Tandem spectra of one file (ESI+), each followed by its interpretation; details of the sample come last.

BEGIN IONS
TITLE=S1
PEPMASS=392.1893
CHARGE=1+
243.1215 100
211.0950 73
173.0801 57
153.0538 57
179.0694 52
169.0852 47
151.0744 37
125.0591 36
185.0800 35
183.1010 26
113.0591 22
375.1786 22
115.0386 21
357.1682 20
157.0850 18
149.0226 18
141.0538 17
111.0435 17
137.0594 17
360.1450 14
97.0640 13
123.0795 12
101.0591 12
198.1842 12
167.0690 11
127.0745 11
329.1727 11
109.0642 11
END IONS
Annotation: Likely formula C17H26O9 ([M+NH4]+, ion C17H30NO9+). (p = 0.96). Eluted at 6.8 min.
Annotated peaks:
97.0640 C6H9O+
101.0591 C5H9O2+
109.0642 C7H9O+
111.0435 C6H7O2+
113.0591 C6H9O2+
115.0386 C5H7O3+
123.0795 C8H11O+
125.0591 C7H9O2+
127.0745 C7H11O2+
137.0594 C8H9O2+
141.0538 C7H9O3+
149.0226 C8H5O3+
151.0744 C9H11O2+
153.0538 C8H9O3+
157.0850 C8H13O3+
167.0690 C9H11O3+
169.0852 C9H13O3+
173.0801 C8H13O4+
179.0694 C10H11O3+
183.1010 C10H15O3+
185.0800 C9H13O4+
198.1842 C12H24NO+
211.0950 C11H15O4+
243.1215 C12H19O5+

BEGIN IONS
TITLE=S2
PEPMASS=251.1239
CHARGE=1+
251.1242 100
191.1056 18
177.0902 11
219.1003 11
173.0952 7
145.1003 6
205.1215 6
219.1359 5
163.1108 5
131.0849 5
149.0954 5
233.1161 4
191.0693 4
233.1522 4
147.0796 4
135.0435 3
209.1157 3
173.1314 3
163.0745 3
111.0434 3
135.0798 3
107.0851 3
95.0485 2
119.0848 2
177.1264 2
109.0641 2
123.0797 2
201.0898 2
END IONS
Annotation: Likely formula C12H20O4 ([M+Na]+, ion C12H20NaO4+). (p = 0.91). Eluted at 6.8 min.
Annotated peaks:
95.0485 C6H7O+
107.0851 C8H11+
109.0641 C7H9O+
111.0434 C6H7O2+
119.0848 C9H11+
123.0797 C8H11O+
131.0849 C10H11+
135.0435 C8H7O2+
135.0798 C9H11O+
145.1003 C11H13+
147.0796 C10H11O+
149.0954 C10H13O+
163.0745 C10H11O2+ (C2H9NaO2 lost)
163.1108 C11H15O+ (CH5NaO3 lost)
173.0952 C12H13O+ (H7NaO3 lost)
177.0902 C11H13O2+ (CH7NaO2 lost)
177.1264 C12H17O+ (H3NaO3 lost)
191.1056 C12H15O2+ (H5NaO2 lost)
209.1157 C12H17O3+ (H3NaO lost)
251.1242 C12H20NaO4+ (precursor)

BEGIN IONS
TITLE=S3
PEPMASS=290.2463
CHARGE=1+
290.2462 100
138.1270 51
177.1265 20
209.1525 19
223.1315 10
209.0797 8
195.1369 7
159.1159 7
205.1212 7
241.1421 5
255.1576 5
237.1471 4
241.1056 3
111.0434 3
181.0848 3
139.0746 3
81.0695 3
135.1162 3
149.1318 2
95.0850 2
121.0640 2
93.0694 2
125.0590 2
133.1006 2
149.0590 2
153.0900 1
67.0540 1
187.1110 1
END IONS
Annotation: Composition C19H32NO+; not identified further. (p = 0.90). Eluted at 6.8 min.
Annotated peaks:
81.0695 C6H9+
93.0694 C7H9+
95.0850 C7H11+
121.0640 C8H9O+
135.1162 C10H15+
138.1270 C9H16N+
149.1318 C11H17+
159.1159 C12H15+
177.1265 C12H17O+
290.2462 C19H32NO+ (precursor)

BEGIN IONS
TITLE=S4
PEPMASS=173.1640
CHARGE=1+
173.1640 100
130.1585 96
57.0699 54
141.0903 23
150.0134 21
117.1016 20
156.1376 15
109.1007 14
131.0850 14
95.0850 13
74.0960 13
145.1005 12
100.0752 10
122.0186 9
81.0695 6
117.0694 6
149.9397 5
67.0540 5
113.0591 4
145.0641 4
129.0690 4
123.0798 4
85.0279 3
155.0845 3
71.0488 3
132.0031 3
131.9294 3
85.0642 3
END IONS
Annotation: Likely formula C9H20N2O ([M+H]+, ion C9H21N2O+). Likely class: Organic carbonic acids and derivatives. (p = 0.98). Eluted at 6.9 min.
Possible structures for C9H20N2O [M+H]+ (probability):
1,1-dibutylurea, CCCCN(CCCC)C(N)=O, p=0.10
something else, p=0.90
Annotated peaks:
57.0699 C4H9+
67.0540 C5H7+
74.0960 C4H12N+ (C5H9NO lost)
81.0695 C6H9+ (C3H12N2O lost)
95.0850 C7H11+ (C2H10N2O lost)
100.0752 C5H10NO+ (C4H11N lost)
109.1007 C8H13+ (CH8N2O lost)
117.1016 C5H13N2O+ (C4H8 lost)
130.1585 C8H20N+ (HNCO lost)
156.1376 C9H18NO+ (NH3 lost)
173.1640 C9H21N2O+ (precursor)

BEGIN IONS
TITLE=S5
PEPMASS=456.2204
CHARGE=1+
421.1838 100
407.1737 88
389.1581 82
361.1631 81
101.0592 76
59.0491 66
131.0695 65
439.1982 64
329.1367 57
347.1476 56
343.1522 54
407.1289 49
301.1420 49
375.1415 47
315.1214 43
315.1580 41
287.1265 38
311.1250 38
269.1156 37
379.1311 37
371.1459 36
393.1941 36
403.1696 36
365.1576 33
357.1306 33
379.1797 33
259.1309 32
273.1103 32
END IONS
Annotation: Likely formula C22H30O9 ([M+NH4]+, ion C22H34NO9+). (p = 0.95). Eluted at 7.0 min.
Annotated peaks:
59.0491 C3H7O+
101.0592 C5H9O2+
131.0695 C6H11O3+
259.1309 C16H19O3+
315.1580 C19H23O4+
329.1367 C19H21O5+
343.1522 C20H23O5+
347.1476 C19H23O6+
357.1306 C20H21O6+ (C2H13NO3 lost)
361.1631 C20H25O6+ (C2H9NO3 lost)
365.1576 C19H25O7+ (C3H9NO2 lost)
371.1459 C21H23O6+ (CH11NO3 lost)
375.1415 C20H23O7+ (C2H11NO2 lost)
389.1581 C21H25O7+ (CH9NO2 lost)
421.1838 C22H29O8+ (H2O + NH3 lost)

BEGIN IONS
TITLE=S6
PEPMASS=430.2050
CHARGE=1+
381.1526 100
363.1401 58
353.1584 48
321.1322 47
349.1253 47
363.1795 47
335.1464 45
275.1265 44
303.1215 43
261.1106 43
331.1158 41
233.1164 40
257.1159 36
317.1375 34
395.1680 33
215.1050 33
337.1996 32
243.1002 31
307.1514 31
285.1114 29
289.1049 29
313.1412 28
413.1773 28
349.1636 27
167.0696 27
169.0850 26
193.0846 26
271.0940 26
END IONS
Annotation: Likely formula C20H28O9 ([M+NH4]+, ion C20H32NO9+). (p = 0.93). Eluted at 7.2 min.
Annotated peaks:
167.0696 C9H11O3+
169.0850 C9H13O3+
193.0846 C11H13O3+
215.1050 C14H15O2+
233.1164 C14H17O3+
285.1114 C17H17O4+
303.1215 C17H19O5+
307.1514 C17H23O5+
313.1412 C19H21O4+
317.1375 C18H21O5+
321.1322 C17H21O6+
331.1158 C18H19O6+ (C2H13NO3 lost)
335.1464 C18H23O6+ (C2H9NO3 lost)
337.1996 C19H29O5+ (CH3NO4 lost)
349.1253 C18H21O7+ (C2H11NO2 lost)
349.1636 C19H25O6+ (CH7NO3 lost)
353.1584 C18H25O7+ (C2H7NO2 lost)
381.1526 C19H25O8+ (CH7NO lost)
395.1680 C20H27O8+ (H2O + NH3 lost)
413.1773 C20H29O9+ (NH3 lost)

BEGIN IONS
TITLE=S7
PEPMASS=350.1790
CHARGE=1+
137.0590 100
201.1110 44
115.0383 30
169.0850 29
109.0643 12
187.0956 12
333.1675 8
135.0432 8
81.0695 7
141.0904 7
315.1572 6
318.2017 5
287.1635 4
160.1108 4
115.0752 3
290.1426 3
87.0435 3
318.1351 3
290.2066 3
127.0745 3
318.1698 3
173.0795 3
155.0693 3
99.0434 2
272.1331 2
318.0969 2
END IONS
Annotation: Likely formula C15H24O8 ([M+NH4]+, ion C15H28NO8+). (p = 0.96). Eluted at 7.3 min.
Possible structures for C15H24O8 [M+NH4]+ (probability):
COC(=O)C(C(=O)OC)C(CC(C)C)C(C(=O)OC)C(=O)OC, p=0.13
something else, p=0.87
Annotated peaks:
81.0695 C6H9+
109.0643 C7H9O+
115.0383 C5H7O3+
135.0432 C8H7O2+
137.0590 C8H9O2+
141.0904 C8H13O2+
160.1108 C11H14N+
169.0850 C9H13O3+
187.0956 C9H15O4+
201.1110 C10H17O4+

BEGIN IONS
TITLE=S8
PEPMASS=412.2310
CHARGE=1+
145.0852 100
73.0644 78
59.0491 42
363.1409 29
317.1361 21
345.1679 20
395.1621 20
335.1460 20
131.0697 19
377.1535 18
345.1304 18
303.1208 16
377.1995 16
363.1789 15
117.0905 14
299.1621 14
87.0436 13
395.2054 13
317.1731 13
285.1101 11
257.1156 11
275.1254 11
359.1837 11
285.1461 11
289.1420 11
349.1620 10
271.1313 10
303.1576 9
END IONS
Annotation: Likely formula C21H30O7 ([M+NH4]+, ion C21H34NO7+). (p = 0.97). Eluted at 7.3 min.
Annotated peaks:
59.0491 C3H7O+
73.0644 C4H9O+
87.0436 C4H7O2+
117.0905 C6H13O2+
131.0697 C6H11O3+
145.0852 C7H13O3+
285.1461 C18H21O3+
299.1621 C19H23O3+
303.1576 C18H23O4+
317.1361 C18H21O5+ (C3H13NO2 lost)
317.1731 C19H25O4+ (C2H9NO3 lost)
345.1679 C20H25O5+ (CH9NO2 lost)
349.1620 C19H25O6+ (C2H9NO lost)
359.1837 C21H27O5+ (2 H2O + NH3 lost)
363.1789 C20H27O6+ (CH7NO lost)
395.2054 C21H31O7+ (NH3 lost)

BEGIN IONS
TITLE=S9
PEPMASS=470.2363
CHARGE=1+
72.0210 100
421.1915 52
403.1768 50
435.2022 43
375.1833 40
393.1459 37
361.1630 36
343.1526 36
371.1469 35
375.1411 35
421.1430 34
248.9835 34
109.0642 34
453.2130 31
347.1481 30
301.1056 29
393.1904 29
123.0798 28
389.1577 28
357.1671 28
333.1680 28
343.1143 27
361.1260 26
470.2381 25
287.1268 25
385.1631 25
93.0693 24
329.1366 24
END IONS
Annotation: Likely formula C23H32O9 ([M+NH4]+, ion C23H36NO9+). (p = 0.99). Eluted at 7.4 min.
Annotated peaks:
93.0693 C7H9+
109.0642 C7H9O+
123.0798 C8H11O+
333.1680 C19H25O5+
343.1526 C20H23O5+
357.1671 C21H25O5+
361.1630 C20H25O6+
371.1469 C21H23O6+ (C2H13NO3 lost)
375.1411 C20H23O7+ (C3H13NO2 lost)
385.1631 C22H25O6+ (CH11NO3 lost)
389.1577 C21H25O7+ (C2H11NO2 lost)
470.2381 C23H36NO9+ (precursor)

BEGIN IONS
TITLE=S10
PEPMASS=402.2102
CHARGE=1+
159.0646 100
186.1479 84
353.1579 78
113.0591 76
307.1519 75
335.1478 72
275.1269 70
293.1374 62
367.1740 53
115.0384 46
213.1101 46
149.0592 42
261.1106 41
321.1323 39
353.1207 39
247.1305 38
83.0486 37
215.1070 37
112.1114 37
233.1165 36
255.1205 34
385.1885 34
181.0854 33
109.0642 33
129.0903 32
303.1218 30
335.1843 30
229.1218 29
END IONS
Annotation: Composition C19H32NO8+; not identified further. (p = 0.99). Eluted at 7.5 min.
Annotated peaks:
83.0486 C5H7O+
109.0642 C7H9O+
113.0591 C6H9O2+
115.0384 C5H7O3+
129.0903 C7H13O2+
149.0592 C9H9O2+
159.0646 C7H11O4+
181.0854 C10H13O3+
186.1479 C10H20NO2+
213.1101 C11H17O4+
255.1205 C13H19O5+
275.1269 C16H19O4+
293.1374 C16H21O5+
303.1218 C17H19O5+ (C2H13NO3 lost)
307.1519 C17H23O5+ (C2H9NO3 lost)
321.1323 C17H21O6+ (C2H11NO2 lost)
335.1478 C18H23O6+ (CH9NO2 lost)
353.1579 C18H25O7+ (CH7NO lost)
367.1740 C19H27O7+ (H2O + NH3 lost)

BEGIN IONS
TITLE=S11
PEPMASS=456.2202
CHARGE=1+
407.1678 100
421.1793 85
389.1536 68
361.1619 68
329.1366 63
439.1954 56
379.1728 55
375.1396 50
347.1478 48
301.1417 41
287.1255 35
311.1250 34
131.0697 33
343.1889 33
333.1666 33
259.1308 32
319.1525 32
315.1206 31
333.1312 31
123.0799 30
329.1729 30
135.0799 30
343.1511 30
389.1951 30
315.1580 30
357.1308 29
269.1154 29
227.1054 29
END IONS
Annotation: Likely formula C22H30O9 ([M+NH4]+, ion C22H34NO9+). (p = 0.96). Eluted at 7.6 min.
Annotated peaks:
123.0799 C8H11O+
131.0697 C6H11O3+
135.0799 C9H11O+
227.1054 C15H15O2+
259.1308 C16H19O3+
315.1580 C19H23O4+
319.1525 C18H23O5+
329.1366 C19H21O5+
329.1729 C20H25O4+
343.1889 C21H27O4+
347.1478 C19H23O6+
357.1308 C20H21O6+ (C2H13NO3 lost)
361.1619 C20H25O6+ (C2H9NO3 lost)
379.1728 C20H27O7+ (C2H7NO2 lost)
407.1678 C21H27O8+ (CH7NO lost)

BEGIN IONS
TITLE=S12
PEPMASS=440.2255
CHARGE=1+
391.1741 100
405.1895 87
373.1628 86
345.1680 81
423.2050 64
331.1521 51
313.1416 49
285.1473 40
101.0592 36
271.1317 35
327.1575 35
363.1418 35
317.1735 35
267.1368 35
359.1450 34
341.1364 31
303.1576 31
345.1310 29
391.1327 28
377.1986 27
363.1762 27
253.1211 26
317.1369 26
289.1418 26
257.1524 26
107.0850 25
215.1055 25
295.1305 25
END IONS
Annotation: Likely formula C22H30O8 ([M+NH4]+, ion C22H34NO8+). (p = 0.95). Eluted at 7.6 min.
Annotated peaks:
101.0592 C5H9O2+
107.0850 C8H11+
215.1055 C14H15O2+
257.1524 C17H21O2+
289.1418 C17H21O4+
295.1305 C19H19O3+
303.1576 C18H23O4+
313.1416 C19H21O4+
317.1735 C19H25O4+
327.1575 C20H23O4+
331.1521 C19H23O5+
341.1364 C20H21O5+ (C2H13NO3 lost)
345.1310 C19H21O6+ (C3H13NO2 lost)
345.1680 C20H25O5+ (C2H9NO3 lost)
363.1418 C19H23O7+ (C3H11NO lost)
373.1628 C21H25O6+ (CH9NO2 lost)
391.1741 C21H27O7+ (CH7NO lost)
405.1895 C22H29O7+ (H2O + NH3 lost)

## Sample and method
Source given for the study: environmental samples
Sample: method: laboratory 30; material: algae extract 15% in marine DOM; extract: PPL solid-phase extraction
Data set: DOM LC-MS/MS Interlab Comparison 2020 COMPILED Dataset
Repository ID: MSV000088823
